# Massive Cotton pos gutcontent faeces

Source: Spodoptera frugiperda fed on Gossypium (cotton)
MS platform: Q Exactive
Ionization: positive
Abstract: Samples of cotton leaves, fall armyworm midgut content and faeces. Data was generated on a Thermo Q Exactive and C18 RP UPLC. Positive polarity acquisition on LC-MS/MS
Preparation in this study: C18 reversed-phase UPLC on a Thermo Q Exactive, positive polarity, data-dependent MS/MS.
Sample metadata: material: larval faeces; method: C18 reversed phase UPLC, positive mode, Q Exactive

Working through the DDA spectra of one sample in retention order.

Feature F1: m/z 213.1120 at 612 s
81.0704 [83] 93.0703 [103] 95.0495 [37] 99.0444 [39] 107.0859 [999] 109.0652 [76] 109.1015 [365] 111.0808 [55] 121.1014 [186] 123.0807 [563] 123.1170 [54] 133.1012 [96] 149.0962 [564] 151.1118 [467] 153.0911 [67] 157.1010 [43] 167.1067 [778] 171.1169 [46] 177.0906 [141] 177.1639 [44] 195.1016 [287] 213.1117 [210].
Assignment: Likely formula C11H16O4 ([M+H]+, ion C11H17O4+).
Peak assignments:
  81.0704 C6H9+
  93.0703 C7H9+
  107.0859 C8H11+
  109.0652 C7H9O+
  109.1015 C8H13+
  111.0808 C7H11O+
  121.1014 C9H13+ (C2H4O4 lost)
  123.0807 C8H11O+ (C3H6O3 lost)
  123.1170 C9H15+ (C2H2O4 lost)
  133.1012 C10H13+ (CH4O4 lost)
  149.0962 C10H13O+ (CH2O2 + H2O lost)
  151.1118 C10H15O+ (CH2O3 lost)
  153.0911 C9H13O2+ (C2H4O2 lost)
  167.1067 C10H15O2+ (CH2O2 lost)
  177.0906 C11H13O2+ (2 H2O lost)
  195.1016 C11H15O3+ (H2O lost)
  213.1117 C11H17O4+ precursor

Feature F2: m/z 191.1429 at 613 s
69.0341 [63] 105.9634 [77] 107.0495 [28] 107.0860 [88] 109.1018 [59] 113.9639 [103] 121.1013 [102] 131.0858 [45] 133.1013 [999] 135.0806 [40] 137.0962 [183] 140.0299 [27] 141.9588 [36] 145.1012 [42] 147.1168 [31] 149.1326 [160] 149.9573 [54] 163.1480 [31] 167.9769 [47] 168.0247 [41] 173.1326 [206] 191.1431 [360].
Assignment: Composition C13H19O+; not identified further.
Peak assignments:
  69.0341 C4H5O+
  107.0860 C8H11+ (C5H8O lost)
  109.1018 C8H13+ (C5H6O lost)
  121.1013 C9H13+ (C4H6O lost)
  131.0858 C10H11+ (C3H8O lost)
  133.1013 C10H13+ (C3H6O lost)
  137.0962 C9H13O+ (C4H6 lost)
  145.1012 C11H13+ (C2H6O lost)
  149.1326 C11H17+ (C2H2O lost)
  173.1326 C13H17+ (H2O lost)
  191.1431 C13H19O+ precursor

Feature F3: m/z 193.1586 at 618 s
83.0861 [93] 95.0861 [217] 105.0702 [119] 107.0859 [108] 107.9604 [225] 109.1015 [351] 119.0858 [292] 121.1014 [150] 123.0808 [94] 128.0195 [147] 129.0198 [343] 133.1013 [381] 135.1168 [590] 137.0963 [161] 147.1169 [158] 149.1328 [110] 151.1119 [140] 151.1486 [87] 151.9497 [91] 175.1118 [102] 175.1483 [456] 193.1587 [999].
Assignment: Composition C13H21O+; not identified further.
Peak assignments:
  83.0861 C6H11+
  95.0861 C7H11+ (C6H10O lost)
  105.0702 C8H9+ (C5H12O lost)
  107.0859 C8H11+ (C5H10O lost)
  109.1015 C8H13+ (C5H8O lost)
  119.0858 C9H11+ (C4H10O lost)
  121.1014 C9H13+ (C4H8O lost)
  123.0808 C8H11O+ (C5H10 lost)
  133.1013 C10H13+ (C3H8O lost)
  135.1168 C10H15+ (C3H6O lost)
  137.0963 C9H13O+ (C4H8 lost)
  147.1169 C11H15+ (C2H6O lost)
  149.1328 C11H17+ (C2H4O lost)
  151.1119 C10H15O+ (C3H6 lost)
  151.1486 C11H19+ (C2H2O lost)
  175.1483 C13H19+ (H2O lost)
  193.1587 C13H21O+ precursor

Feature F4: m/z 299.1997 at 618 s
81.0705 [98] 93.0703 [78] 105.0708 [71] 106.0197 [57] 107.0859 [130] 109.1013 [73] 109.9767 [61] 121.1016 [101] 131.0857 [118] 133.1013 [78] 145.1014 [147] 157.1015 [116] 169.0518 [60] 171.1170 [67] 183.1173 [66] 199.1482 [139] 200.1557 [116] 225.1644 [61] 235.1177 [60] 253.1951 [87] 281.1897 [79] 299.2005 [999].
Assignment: Composition C20H27O2+; not identified further. Likely class: Prenol lipids.
Peak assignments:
  81.0705 C6H9+
  93.0703 C7H9+
  105.0708 C8H9+
  107.0859 C8H11+
  109.1013 C8H13+
  121.1016 C9H13+
  131.0857 C10H11+
  133.1013 C10H13+
  145.1014 C11H13+
  157.1015 C12H13+
  171.1170 C13H15+
  183.1173 C14H15+
  199.1482 C15H19+
  200.1557 C15H20+•
  225.1644 C17H21+ (C3H6O2 lost)
  253.1951 C19H25+ (CH2O2 lost)
  281.1897 C20H25O+ (H2O lost)
  299.2005 C20H27O2+ precursor

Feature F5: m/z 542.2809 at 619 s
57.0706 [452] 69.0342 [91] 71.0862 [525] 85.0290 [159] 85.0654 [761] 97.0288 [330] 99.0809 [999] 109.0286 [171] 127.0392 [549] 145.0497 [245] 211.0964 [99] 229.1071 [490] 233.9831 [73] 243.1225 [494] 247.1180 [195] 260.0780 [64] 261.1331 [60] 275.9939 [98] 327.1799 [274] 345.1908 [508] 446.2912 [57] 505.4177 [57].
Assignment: Likely formula C23H40O13 ([M+NH4]+, ion C23H44NO13+). Likely class: Saccharolipids.
Peak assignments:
  57.0706 C4H9+
  69.0342 C4H5O+
  71.0862 C5H11+
  85.0290 C4H5O2+
  85.0654 C5H9O+
  97.0288 C5H5O2+
  99.0809 C6H11O+
  109.0286 C6H5O2+
  127.0392 C6H7O3+
  145.0497 C6H9O4+
  211.0964 C11H15O4+
  229.1071 C11H17O5+
  243.1225 C12H19O5+
  247.1180 C11H19O6+
  260.0780 C10H14NO7+
  261.1331 C12H21O6+
  345.1908 C17H29O7+

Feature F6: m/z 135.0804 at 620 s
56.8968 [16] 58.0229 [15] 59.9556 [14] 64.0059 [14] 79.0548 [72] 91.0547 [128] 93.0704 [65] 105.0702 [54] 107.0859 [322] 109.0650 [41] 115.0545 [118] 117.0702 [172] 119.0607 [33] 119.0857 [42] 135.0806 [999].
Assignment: Composition C9H11O+; not identified further.
Peak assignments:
  79.0548 C6H7+ (C3H4O lost)
  91.0547 C7H7+ (C2H4O lost)
  93.0704 C7H9+ (C2H2O lost)
  105.0702 C8H9+ (CH2O lost)
  107.0859 C8H11+ (CO lost)
  109.0650 C7H9O+ (C2H2 lost)
  117.0702 C9H9+ (H2O lost)
  135.0806 C9H11O+ precursor

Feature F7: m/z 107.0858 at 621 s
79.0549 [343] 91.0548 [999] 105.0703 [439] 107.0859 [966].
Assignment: Composition C8H11+; not identified further.
Ranked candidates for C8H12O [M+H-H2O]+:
  2,5-dimethylcyclohexa-2,4-dien-1-ol, CC1=CC=C(C)C(O)C1 (0.07)
  1,5-dimethylcyclohexa-2,4-dien-1-ol, CC1=CC=CC(C)(O)C1 (0.06)
  1,4-dimethylcyclohexa-2,4-dien-1-ol, CC1=CCC(C)(O)C=C1 (0.05)
  something else (0.82)
Peak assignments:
  79.0549 C6H7+ (C2H4 lost)
  91.0548 C7H7+ (CH4 lost)
  107.0859 C8H11+ precursor

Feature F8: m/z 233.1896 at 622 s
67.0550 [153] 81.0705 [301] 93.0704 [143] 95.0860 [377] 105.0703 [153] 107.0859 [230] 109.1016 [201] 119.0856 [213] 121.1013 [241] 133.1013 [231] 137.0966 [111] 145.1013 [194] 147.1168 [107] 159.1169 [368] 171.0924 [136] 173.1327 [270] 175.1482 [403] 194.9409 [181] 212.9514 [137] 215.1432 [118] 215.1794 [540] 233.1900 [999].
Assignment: Composition C16H25O+; not identified further.
Peak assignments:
  67.0550 C5H7+
  81.0705 C6H9+
  93.0704 C7H9+
  95.0860 C7H11+
  105.0703 C8H9+
  107.0859 C8H11+
  109.1016 C8H13+
  119.0856 C9H11+
  121.1013 C9H13+
  133.1013 C10H13+
  137.0966 C9H13O+ (C7H12 lost)
  145.1013 C11H13+ (C5H12O lost)
  147.1168 C11H15+ (C5H10O lost)
  159.1169 C12H15+ (C4H10O lost)
  173.1327 C13H17+ (C3H8O lost)
  175.1482 C13H19+ (C3H6O lost)
  215.1794 C16H23+ (H2O lost)
  233.1900 C16H25O+ precursor

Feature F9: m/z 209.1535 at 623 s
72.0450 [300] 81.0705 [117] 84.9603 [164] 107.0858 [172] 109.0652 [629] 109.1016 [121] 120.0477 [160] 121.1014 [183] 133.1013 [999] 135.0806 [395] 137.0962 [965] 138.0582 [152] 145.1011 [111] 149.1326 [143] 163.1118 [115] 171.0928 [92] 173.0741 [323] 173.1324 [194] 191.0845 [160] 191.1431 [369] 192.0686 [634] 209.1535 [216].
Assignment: Composition C13H21O2+; not identified further.
Ranked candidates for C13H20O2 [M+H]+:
  CC(=O)C=CC12OC1(C)CCCC2(C)C (0.25)
  CC1=CC(=O)CC(C)(C)C1C=CC(C)O (0.13)
  CC1=CC(=O)CC(C)(C)C1=CCC(C)O (0.05)
  something else (0.57)
Peak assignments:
  81.0705 C6H9+
  107.0858 C8H11+
  109.0652 C7H9O+
  109.1016 C8H13+
  121.1014 C9H13+ (C4H8O2 lost)
  133.1013 C10H13+ (C3H8O2 lost)
  135.0806 C9H11O+ (C4H10O lost)
  137.0962 C9H13O+ (C4H8O lost)
  145.1011 C11H13+ (C2H8O2 lost)
  149.1326 C11H17+ (C2H4O2 lost)
  163.1118 C11H15O+ (C2H6O lost)
  173.1324 C13H17+ (2 H2O lost)
  191.1431 C13H19O+ (H2O lost)
  209.1535 C13H21O2+ precursor

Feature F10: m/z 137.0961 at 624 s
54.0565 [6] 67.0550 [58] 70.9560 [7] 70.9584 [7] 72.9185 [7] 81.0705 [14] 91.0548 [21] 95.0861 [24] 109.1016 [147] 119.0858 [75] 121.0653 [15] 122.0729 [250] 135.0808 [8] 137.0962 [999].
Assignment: Composition C9H13O+; not identified further. Possibly an in-source product of F9.
Peak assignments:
  67.0550 C5H7+ (C4H6O lost)
  81.0705 C6H9+ (C3H4O lost)
  91.0548 C7H7+ (C2H6O lost)
  95.0861 C7H11+ (C2H2O lost)
  109.1016 C8H13+ (CO lost)
  119.0858 C9H11+ (H2O lost)
  121.0653 C8H9O+ (CH4 lost)
  122.0729 C8H10O+•
  137.0962 C9H13O+ precursor

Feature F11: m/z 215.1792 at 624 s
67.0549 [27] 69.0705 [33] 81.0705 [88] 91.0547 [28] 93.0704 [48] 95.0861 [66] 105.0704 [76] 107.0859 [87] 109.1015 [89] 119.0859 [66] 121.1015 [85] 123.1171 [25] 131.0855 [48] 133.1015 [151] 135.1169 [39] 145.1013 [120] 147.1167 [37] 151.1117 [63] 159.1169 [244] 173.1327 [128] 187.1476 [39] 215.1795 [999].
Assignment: Composition C16H23+; not identified further. Possibly an in-source product of F8.
Peak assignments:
  67.0549 C5H7+
  69.0705 C5H9+
  81.0705 C6H9+
  91.0547 C7H7+
  93.0704 C7H9+
  95.0861 C7H11+
  105.0704 C8H9+
  107.0859 C8H11+
  109.1015 C8H13+
  119.0859 C9H11+ (C7H12 lost)
  121.1015 C9H13+ (C7H10 lost)
  123.1171 C9H15+ (C7H8 lost)
  131.0855 C10H11+ (C6H12 lost)
  133.1015 C10H13+ (C6H10 lost)
  135.1169 C10H15+ (C6H8 lost)
  145.1013 C11H13+ (C5H10 lost)
  147.1167 C11H15+ (C5H8 lost)
  159.1169 C12H15+ (C4H8 lost)
  173.1327 C13H17+ (C3H6 lost)
  215.1795 C16H23+ precursor

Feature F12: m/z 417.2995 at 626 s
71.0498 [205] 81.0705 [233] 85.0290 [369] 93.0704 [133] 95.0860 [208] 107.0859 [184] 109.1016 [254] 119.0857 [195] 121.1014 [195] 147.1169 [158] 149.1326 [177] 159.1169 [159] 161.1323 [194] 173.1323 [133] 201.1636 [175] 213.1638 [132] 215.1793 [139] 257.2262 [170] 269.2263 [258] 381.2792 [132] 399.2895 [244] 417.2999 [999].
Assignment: Composition C26H41O4+; not identified further.
Peak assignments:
  71.0498 C4H7O+
  81.0705 C6H9+
  85.0290 C4H5O2+
  93.0704 C7H9+
  95.0860 C7H11+
  107.0859 C8H11+
  109.1016 C8H13+
  119.0857 C9H11+
  121.1014 C9H13+
  147.1169 C11H15+
  149.1326 C11H17+
  159.1169 C12H15+
  161.1323 C12H17+
  173.1323 C13H17+
  201.1636 C15H21+
  213.1638 C16H21+
  215.1793 C16H23+
  257.2262 C19H29+
  269.2263 C20H29+
  381.2792 C26H37O2+ (2 H2O lost)
  399.2895 C26H39O3+ (H2O lost)
  417.2999 C26H41O4+ precursor

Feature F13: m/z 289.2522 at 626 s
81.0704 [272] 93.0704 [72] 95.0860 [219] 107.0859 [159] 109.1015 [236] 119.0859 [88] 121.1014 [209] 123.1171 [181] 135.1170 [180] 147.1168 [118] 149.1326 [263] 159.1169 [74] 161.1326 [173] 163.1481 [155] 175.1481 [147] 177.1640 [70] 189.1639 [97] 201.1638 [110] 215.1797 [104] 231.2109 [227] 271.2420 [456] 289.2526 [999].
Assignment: Composition C20H33O+; not identified further.
Peak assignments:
  81.0704 C6H9+
  93.0704 C7H9+
  95.0860 C7H11+
  107.0859 C8H11+
  109.1015 C8H13+
  119.0859 C9H11+
  121.1014 C9H13+
  123.1171 C9H15+
  135.1170 C10H15+
  147.1168 C11H15+
  149.1326 C11H17+
  159.1169 C12H15+
  161.1326 C12H17+
  163.1481 C12H19+
  175.1481 C13H19+
  177.1640 C13H21+
  189.1639 C14H21+
  201.1638 C15H21+ (C5H12O lost)
  215.1797 C16H23+ (C4H10O lost)
  231.2109 C17H27+ (C3H6O lost)
  271.2420 C20H31+ (H2O lost)
  289.2526 C20H33O+ precursor

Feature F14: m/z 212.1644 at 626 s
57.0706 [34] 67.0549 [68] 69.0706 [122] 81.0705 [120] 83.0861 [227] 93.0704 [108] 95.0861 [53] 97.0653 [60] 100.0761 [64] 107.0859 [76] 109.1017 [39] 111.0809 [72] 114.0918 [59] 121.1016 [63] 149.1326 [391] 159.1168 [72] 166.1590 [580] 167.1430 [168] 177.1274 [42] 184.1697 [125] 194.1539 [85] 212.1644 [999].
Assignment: Composition C12H22NO2+; not identified further.
Peak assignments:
  57.0706 C4H9+
  67.0549 C5H7+
  69.0706 C5H9+
  81.0705 C6H9+
  83.0861 C6H11+
  93.0704 C7H9+
  95.0861 C7H11+
  97.0653 C6H9O+
  100.0761 C5H10NO+
  107.0859 C8H11+
  109.1017 C8H13+
  111.0809 C7H11O+
  114.0918 C6H12NO+ (C6H10O lost)
  121.1016 C9H13+ (C3H9NO2 lost)
  149.1326 C11H17+ (CH5NO2 lost)
  159.1168 C12H15+ (2 H2O + NH3 lost)
  166.1590 C11H20N+ (CH2O2 lost)
  167.1430 C11H19O+ (CH3NO lost)
  177.1274 C12H17O+ (H2O + NH3 lost)
  184.1697 C11H22NO+ (CO lost)
  194.1539 C12H20NO+ (H2O lost)
  212.1644 C12H22NO2+ precursor

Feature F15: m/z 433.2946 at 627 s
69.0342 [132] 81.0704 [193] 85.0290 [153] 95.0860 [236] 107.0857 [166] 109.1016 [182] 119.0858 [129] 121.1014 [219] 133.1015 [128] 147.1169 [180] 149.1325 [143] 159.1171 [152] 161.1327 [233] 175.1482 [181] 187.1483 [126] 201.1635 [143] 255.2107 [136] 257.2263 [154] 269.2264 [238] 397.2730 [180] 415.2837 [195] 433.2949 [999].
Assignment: Composition C26H41O5+; not identified further.
Peak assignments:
  69.0342 C4H5O+
  81.0704 C6H9+
  85.0290 C4H5O2+
  95.0860 C7H11+
  107.0857 C8H11+
  109.1016 C8H13+
  119.0858 C9H11+
  121.1014 C9H13+
  133.1015 C10H13+
  147.1169 C11H15+
  149.1325 C11H17+
  159.1171 C12H15+
  161.1327 C12H17+
  175.1482 C13H19+
  187.1483 C14H19+
  201.1635 C15H21+
  255.2107 C19H27+
  257.2263 C19H29+
  269.2264 C20H29+
  433.2949 C26H41O5+ precursor

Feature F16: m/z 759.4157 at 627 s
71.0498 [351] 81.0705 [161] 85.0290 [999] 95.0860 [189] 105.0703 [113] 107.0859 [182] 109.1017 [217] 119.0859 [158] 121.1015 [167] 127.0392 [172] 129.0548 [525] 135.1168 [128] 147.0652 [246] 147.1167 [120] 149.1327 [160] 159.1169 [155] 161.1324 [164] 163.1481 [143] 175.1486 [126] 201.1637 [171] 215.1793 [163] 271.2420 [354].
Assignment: Likely formula C38H62O15 ([M+H]+, ion C38H63O15+). Likely class: Prenol lipids.
Peak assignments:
  71.0498 C4H7O+
  81.0705 C6H9+
  85.0290 C4H5O2+
  95.0860 C7H11+
  105.0703 C8H9+
  107.0859 C8H11+
  109.1017 C8H13+
  119.0859 C9H11+
  121.1015 C9H13+
  127.0392 C6H7O3+
  129.0548 C6H9O3+
  135.1168 C10H15+
  147.0652 C6H11O4+
  147.1167 C11H15+
  149.1327 C11H17+
  159.1169 C12H15+
  161.1324 C12H17+
  163.1481 C12H19+
  175.1486 C13H19+
  201.1637 C15H21+
  215.1793 C16H23+
  271.2420 C20H31+

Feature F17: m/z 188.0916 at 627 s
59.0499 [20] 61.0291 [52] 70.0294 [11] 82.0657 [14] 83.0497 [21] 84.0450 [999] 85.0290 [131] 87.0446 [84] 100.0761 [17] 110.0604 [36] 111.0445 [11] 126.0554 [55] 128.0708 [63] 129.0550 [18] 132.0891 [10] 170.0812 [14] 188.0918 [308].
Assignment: Composition C8H14NO4+; not identified further.
Peak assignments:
  61.0291 C2H5O2+
  84.0450 C4H6NO+
  85.0290 C4H5O2+
  87.0446 C4H7O2+
  126.0554 C6H8NO2+ (C2H6O2 lost)
  128.0708 C6H10NO2+ (C2H4O2 lost)
  188.0918 C8H14NO4+ precursor

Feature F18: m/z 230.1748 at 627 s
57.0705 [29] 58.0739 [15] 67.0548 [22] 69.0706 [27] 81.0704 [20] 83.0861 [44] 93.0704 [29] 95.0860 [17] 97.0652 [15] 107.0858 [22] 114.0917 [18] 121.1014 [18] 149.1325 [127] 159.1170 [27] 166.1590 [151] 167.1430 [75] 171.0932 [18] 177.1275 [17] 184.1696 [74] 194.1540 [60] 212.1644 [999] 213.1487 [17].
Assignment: Likely formula C12H23NO3 ([M+H]+, ion C12H24NO3+). Likely class: Fatty Acyls.
Ranked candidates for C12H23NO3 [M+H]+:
  12-amino-12-oxododecanoic acid, NC(=O)CCCCCCCCCCC(=O)O (in silico) (0.21)
  something else (0.79)
Peak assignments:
  83.0861 C6H11+
  149.1325 C11H17+ (CH7NO3 lost)
  166.1590 C11H20N+ (CH2O2 + H2O lost)
  167.1430 C11H19O+ (CH5NO2 lost)
  184.1696 C11H22NO+ (CH2O2 lost)
  194.1540 C12H20NO+ (2 H2O lost)
  212.1644 C12H22NO2+ (H2O lost)

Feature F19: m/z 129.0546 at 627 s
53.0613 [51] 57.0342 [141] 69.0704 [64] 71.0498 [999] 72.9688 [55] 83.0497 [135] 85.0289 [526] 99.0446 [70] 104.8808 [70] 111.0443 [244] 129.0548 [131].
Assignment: Composition C6H9O3+; not identified further.
Peak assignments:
  57.0342 C3H5O+ (C3H4O2 lost)
  71.0498 C4H7O+ (C2H2O2 lost)
  83.0497 C5H7O+ (CH2O2 lost)
  85.0289 C4H5O2+ (C2H4O lost)
  99.0446 C5H7O2+ (CH2O lost)
  111.0443 C6H7O2+ (H2O lost)
  129.0548 C6H9O3+ precursor

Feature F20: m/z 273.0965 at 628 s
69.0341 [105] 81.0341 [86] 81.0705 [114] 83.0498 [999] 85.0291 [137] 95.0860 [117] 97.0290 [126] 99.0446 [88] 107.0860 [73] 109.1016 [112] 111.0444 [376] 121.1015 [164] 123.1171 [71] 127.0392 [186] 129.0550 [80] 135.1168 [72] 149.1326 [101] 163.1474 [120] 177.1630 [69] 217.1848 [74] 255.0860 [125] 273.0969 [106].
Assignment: Composition C12H17O7+; not identified further.
Peak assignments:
  69.0341 C4H5O+
  81.0341 C5H5O+
  81.0705 C6H9+
  83.0498 C5H7O+
  85.0291 C4H5O2+
  95.0860 C7H11+
  97.0290 C5H5O2+
  99.0446 C5H7O2+
  107.0860 C8H11+
  109.1016 C8H13+
  111.0444 C6H7O2+
  121.1015 C9H13+
  123.1171 C9H15+
  127.0392 C6H7O3+
  129.0550 C6H9O3+
  273.0969 C12H17O7+ precursor

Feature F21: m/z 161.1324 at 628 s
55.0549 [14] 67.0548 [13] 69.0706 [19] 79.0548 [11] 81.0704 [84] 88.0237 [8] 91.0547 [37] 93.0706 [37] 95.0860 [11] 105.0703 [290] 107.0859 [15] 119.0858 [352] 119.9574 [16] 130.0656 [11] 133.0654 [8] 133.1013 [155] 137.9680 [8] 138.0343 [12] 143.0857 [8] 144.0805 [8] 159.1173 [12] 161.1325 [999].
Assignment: Composition C12H17+; not identified further. Possibly an in-source product of F15.
Peak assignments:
  55.0549 C4H7+
  69.0706 C5H9+ (C7H8 lost)
  81.0704 C6H9+ (C6H8 lost)
  91.0547 C7H7+ (C5H10 lost)
  93.0706 C7H9+ (C5H8 lost)
  105.0703 C8H9+ (C4H8 lost)
  107.0859 C8H11+ (C4H6 lost)
  119.0858 C9H11+ (C3H6 lost)
  133.1013 C10H13+ (C2H4 lost)
  161.1325 C12H17+ precursor

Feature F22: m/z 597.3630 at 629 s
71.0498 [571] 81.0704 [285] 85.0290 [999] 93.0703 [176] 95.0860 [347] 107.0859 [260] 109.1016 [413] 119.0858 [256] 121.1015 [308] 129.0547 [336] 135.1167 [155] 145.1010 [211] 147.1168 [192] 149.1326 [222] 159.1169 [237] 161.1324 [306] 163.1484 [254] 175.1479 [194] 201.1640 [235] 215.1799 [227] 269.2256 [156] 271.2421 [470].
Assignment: Composition C32H53O10+; not identified further. Likely class: Prenol lipids.
Peak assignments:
  71.0498 C4H7O+
  81.0704 C6H9+
  85.0290 C4H5O2+
  93.0703 C7H9+
  95.0860 C7H11+
  107.0859 C8H11+
  109.1016 C8H13+
  119.0858 C9H11+
  121.1015 C9H13+
  129.0547 C6H9O3+
  135.1167 C10H15+
  145.1010 C11H13+
  147.1168 C11H15+
  149.1326 C11H17+
  159.1169 C12H15+
  161.1324 C12H17+
  163.1484 C12H19+
  175.1479 C13H19+
  201.1640 C15H21+
  215.1799 C16H23+
  271.2421 C20H31+

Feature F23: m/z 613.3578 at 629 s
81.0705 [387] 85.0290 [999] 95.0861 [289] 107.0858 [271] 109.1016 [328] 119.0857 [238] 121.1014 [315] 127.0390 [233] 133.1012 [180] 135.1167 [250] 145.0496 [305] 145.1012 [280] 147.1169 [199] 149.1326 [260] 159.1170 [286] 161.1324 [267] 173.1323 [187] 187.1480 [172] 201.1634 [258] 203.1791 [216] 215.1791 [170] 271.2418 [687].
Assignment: Composition C32H53O11+; not identified further.
Peak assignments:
  81.0705 C6H9+
  85.0290 C4H5O2+
  95.0861 C7H11+
  107.0858 C8H11+
  109.1016 C8H13+
  119.0857 C9H11+
  121.1014 C9H13+
  127.0390 C6H7O3+
  133.1012 C10H13+
  135.1167 C10H15+
  145.0496 C6H9O4+
  145.1012 C11H13+
  147.1169 C11H15+
  149.1326 C11H17+
  159.1170 C12H15+
  161.1324 C12H17+
  173.1323 C13H17+
  187.1480 C14H19+
  201.1634 C15H21+
  203.1791 C15H23+
  215.1791 C16H23+
  271.2418 C20H31+

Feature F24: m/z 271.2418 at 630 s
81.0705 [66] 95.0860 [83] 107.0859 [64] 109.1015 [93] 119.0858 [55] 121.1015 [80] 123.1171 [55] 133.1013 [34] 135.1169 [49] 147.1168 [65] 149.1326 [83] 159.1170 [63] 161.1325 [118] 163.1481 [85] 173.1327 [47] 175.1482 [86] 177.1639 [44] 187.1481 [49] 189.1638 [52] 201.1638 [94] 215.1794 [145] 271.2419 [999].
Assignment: Composition C20H31+; not identified further.
Peak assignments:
  81.0705 C6H9+
  95.0860 C7H11+
  107.0859 C8H11+
  109.1015 C8H13+
  119.0858 C9H11+
  121.1015 C9H13+
  123.1171 C9H15+
  133.1013 C10H13+
  135.1169 C10H15+
  147.1168 C11H15+
  149.1326 C11H17+
  159.1170 C12H15+
  161.1325 C12H17+
  163.1481 C12H19+
  173.1327 C13H17+ (C7H14 lost)
  175.1482 C13H19+ (C7H12 lost)
  177.1639 C13H21+ (C7H10 lost)
  187.1481 C14H19+ (C6H12 lost)
  189.1638 C14H21+ (C6H10 lost)
  201.1638 C15H21+ (C5H10 lost)
  215.1794 C16H23+ (C4H8 lost)
  271.2419 C20H31+ precursor

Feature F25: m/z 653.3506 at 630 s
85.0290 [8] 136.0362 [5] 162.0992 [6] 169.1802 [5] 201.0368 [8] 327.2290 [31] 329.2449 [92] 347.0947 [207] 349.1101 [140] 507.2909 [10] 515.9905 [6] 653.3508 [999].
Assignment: Likely formula C32H54O12 ([M+Na]+, ion C32H54NaO12+). Likely class: Prenol lipids.
Peak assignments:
  329.2449 C20H34NaO2+
  347.0947 C12H20NaO10+
  653.3508 C32H54NaO12+ precursor
